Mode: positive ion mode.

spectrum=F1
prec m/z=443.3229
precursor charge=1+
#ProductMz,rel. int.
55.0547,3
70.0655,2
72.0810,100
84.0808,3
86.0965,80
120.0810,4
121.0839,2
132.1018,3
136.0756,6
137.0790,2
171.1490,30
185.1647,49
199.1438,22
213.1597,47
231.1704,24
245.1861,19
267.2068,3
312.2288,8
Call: C22H43N4O5+; most likely C22H42N4O5 as [M+H]+. No structure assigned. Class: Polypeptides. Observed at 3.3 min.
Peak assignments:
- 72.0810: C4H10N+
- 86.0965: C5H12N+
- 136.0756: C8H10NO+
- 171.1490: C9H19N2O+
- 185.1647: C10H21N2O+
- 199.1438: C10H19N2O2+
- 213.1597: C11H21N2O2+
- 231.1704: C11H23N2O3+
- 245.1861: C12H25N2O3+
- 312.2288: C16H30N3O3+

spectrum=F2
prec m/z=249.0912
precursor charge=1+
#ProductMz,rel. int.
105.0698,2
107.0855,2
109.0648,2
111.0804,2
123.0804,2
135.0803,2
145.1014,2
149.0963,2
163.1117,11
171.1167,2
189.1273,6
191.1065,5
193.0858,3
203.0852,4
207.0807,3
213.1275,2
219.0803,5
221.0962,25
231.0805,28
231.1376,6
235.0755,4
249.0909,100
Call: The ion is C17H13O2+. Observed at 3.3 min.
Peak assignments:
- 203.0852: C16H11+ (loss of CH2O2)
- 207.0807: C15H11O+ (loss of C2H2O)
- 219.0803: C16H11O+ (loss of CH2O)
- 221.0962: C16H13O+ (loss of CO)
- 231.0805: C17H11O+ (loss of H2O)
- 235.0755: C16H11O2+ (loss of CH2)
- 249.0909: C17H13O2+ precursor

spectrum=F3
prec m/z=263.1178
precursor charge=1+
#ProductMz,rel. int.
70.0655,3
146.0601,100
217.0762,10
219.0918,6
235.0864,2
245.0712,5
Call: The ion is C17H15N2O+. Observed at 3.4 min.
Peak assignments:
- 146.0601: C9H8NO+
- 217.0762: C15H9N2+ (loss of C2H6O)
- 219.0918: C15H11N2+ (loss of C2H4O)

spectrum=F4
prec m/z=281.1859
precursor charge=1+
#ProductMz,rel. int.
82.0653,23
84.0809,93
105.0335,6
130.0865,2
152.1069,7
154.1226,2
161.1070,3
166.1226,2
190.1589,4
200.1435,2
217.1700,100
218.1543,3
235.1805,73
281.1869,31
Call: Tentative composition C15H25N2O3+. Observed at 3.5 min.
Peak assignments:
- 82.0653: C5H8N+
- 84.0809: C5H10N+
- 105.0335: C7H5O+
- 152.1069: C9H14NO+
- 217.1700: C14H21N2+ (loss of CH2O2 + H2O)
- 235.1805: C14H23N2O+ (loss of CH2O2)
- 281.1869: C15H25N2O3+ precursor

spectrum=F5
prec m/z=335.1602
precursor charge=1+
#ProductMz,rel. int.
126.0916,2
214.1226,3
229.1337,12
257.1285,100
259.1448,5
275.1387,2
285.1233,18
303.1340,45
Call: C17H23N2O5+; most likely C17H22N2O5 as [M+H]+. No structure assigned. Observed at 3.6 min.
Peak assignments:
- 229.1337: C14H17N2O+
- 257.1285: C15H17N2O2+ (loss of C2H6O3)
- 259.1448: C15H19N2O2+ (loss of C2H4O3)
- 285.1233: C16H17N2O3+ (loss of CH6O2)
- 303.1340: C16H19N2O4+ (loss of CH4O)

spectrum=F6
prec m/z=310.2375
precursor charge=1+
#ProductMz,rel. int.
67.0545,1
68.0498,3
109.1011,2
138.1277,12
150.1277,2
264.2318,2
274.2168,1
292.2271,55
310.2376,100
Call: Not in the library, but it fragments like FA 18:3;O2 offset by -0.9840 = +HN -O. That gives C18H31NO3 ([M+H]+). Treat the relationship as a lead only. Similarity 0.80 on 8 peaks. Observed at 3.8 min.
Peak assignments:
- 109.1011: C8H13+
- 150.1277: C10H16N+
- 264.2318: C17H30NO+ (loss of CH2O2)
- 274.2168: C18H28NO+ (loss of 2 H2O)
- 292.2271: C18H30NO2+ (loss of H2O)
- 310.2376: C18H32NO3+ precursor

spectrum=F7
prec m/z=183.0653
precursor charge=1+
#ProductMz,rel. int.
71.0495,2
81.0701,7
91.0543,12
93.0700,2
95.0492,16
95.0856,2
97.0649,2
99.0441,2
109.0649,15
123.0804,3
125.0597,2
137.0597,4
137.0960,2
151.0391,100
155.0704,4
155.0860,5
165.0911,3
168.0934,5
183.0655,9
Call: The ion is C9H11O4+. Class: Benzene and substituted derivatives. Observed at 4.0 min.
Peak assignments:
- 81.0701: C6H9+
- 91.0543: C7H7+ (loss of C2H4O4)
- 95.0492: C6H7O+ (loss of C3H4O3)
- 109.0649: C7H9O+ (loss of C2H2O3)
- 151.0391: C8H7O3+ (loss of CH4O)
- 183.0655: C9H11O4+ precursor

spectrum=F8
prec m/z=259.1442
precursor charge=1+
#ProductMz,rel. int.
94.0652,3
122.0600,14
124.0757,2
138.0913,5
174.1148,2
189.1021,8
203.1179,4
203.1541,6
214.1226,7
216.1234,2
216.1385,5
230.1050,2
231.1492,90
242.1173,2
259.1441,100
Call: The ion is C15H19N2O2+. Observed at 4.3 min.
Peak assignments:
- 122.0600: C7H8NO+
- 138.0913: C8H12NO+
- 189.1021: C11H13N2O+ (loss of C4H6O)
- 203.1179: C12H15N2O+ (loss of C3H4O)
- 203.1541: C13H19N2+ (loss of C2O2)
- 214.1226: C14H16NO+ (loss of CH3NO)
- 216.1385: C14H18NO+ (loss of HNCO)
- 231.1492: C14H19N2O+ (loss of CO)
- 259.1441: C15H19N2O2+ precursor

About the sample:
Source given for the study: environmental samples
Instrument: Q Exactive
Preparation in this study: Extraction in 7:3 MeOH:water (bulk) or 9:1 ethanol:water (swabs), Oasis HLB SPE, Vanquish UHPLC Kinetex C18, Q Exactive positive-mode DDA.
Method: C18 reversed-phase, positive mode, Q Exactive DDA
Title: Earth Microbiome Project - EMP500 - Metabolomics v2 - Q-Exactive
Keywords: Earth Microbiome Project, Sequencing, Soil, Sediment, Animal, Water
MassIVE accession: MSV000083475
